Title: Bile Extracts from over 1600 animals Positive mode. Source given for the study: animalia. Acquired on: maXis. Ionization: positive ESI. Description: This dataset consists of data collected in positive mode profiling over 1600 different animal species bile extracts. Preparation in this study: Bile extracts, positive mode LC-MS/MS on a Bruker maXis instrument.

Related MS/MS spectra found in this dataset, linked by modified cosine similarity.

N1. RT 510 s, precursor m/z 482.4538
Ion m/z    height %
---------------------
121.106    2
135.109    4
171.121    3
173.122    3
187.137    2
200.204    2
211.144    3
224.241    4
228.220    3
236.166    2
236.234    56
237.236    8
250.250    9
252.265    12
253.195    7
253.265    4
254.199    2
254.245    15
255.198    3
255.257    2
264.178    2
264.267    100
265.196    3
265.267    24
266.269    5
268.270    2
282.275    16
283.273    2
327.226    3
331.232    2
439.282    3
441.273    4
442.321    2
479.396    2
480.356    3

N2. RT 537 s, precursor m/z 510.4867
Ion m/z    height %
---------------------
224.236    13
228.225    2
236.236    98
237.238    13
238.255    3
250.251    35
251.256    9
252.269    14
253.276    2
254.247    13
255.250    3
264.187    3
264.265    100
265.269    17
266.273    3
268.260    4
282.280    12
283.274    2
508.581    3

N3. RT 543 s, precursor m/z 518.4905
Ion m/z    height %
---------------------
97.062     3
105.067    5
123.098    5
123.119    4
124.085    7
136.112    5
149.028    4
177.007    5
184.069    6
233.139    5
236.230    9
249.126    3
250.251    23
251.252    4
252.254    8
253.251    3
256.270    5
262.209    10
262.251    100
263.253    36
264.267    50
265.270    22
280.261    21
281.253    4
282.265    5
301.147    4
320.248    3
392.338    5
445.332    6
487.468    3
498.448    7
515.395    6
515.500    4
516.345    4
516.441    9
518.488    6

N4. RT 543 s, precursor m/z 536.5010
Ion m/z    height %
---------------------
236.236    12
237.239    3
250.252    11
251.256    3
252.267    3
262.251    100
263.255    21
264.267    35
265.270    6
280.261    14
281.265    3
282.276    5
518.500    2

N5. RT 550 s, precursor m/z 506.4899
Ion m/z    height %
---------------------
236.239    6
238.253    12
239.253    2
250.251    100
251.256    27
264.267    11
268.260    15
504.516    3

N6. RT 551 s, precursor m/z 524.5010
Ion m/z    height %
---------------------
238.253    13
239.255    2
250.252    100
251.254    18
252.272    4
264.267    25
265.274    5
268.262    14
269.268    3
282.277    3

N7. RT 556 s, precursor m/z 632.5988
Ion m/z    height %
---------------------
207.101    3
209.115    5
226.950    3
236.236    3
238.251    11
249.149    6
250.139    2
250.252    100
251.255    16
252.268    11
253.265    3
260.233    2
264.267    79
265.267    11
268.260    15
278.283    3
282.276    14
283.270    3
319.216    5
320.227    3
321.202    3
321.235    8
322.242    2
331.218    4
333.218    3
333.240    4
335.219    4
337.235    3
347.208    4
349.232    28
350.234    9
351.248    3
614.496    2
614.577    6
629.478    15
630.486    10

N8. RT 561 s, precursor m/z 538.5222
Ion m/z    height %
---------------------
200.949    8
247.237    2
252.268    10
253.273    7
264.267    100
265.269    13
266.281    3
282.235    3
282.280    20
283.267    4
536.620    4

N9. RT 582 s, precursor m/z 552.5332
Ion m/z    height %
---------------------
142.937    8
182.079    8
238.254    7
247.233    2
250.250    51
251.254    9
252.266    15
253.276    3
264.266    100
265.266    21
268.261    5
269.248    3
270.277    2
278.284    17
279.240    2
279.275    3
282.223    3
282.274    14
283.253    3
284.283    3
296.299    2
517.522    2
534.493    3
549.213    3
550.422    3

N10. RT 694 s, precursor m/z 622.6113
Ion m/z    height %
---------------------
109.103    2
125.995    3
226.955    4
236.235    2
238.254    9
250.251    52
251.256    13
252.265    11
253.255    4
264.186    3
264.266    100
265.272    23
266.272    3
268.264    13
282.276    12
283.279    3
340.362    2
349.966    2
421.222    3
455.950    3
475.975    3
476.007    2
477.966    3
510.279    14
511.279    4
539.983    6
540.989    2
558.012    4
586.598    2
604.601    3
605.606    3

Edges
N4 = N6 +C (12.000)
N4 = N2 +C2H2 (26.014)
N4 = N3 +H2O (18.011)
N6 = N5 +H2O (18.011)
N8 = N6 +CH2 (14.021)
N10 = N6 +C7H14 (98.110)
N7 = N6 +C8H12 (108.098)
N2 = N1 +C2H4 (28.033)
N9 = N2 +C3H6 (42.047)

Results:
N4: [M+H]+ of Cer 34:2;O2, C34H65NO3 (rule-based lipid annotation). Only the total of carbons and double bonds is known.
N6: Main product ions: 264.267 C18H34N+, 250.252 C17H32N+. Likely formula C33H65NO3 ([M+H]+, ion C33H66NO3+). Class: Sphingolipids. Estimated probability 1.00.
N2: ceramide; Cer 32:1;O2; C32H63NO3; [M+H]+. Only the total of carbons and double bonds is known.
N3: [M+H-H2O]+ of Cer 34:2;O2, C34H65NO3 (rule-based lipid annotation). Only the total of carbons and double bonds is known.
N5: Likely formula C33H65NO3 ([M+H-H2O]+, ion C33H64NO2+). Class: Sphingolipids.
N8: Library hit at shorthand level: Cer 18:1;O2/16:0 | C34H67NO3 | [M+H]+. Double-bond positions are not determined. Compound class: ceramide.
N10: Main product ions: 264.266 C18H34N+, 250.251 C17H32N+. Cer 40:1;O2, C40H79NO3, [M+H]+; ceramide by its class-specific fragments. Only the total of carbons and double bonds is known.
N7: Fragment formulas: 264.267 C18H34N+, 252.268 C17H34N+, 250.252 C17H32N+, 249.149 C15H21O3+, 238.251 C16H32N+, 209.115 C12H17O3+. [M+H]+ of Cer 41:3;O2, C41H77NO3 (rule-based lipid annotation).
N1: Assigned ions: 264.267 C18H34N+, 250.250 C17H32N+. Lipid: Cer 18:1;O2/12:0 (C30H59NO3, [M+H]+).
N9: ceramide; Cer 35:1;O2; C35H69NO3; [M+H]+. Only the total of carbons and double bonds is known.
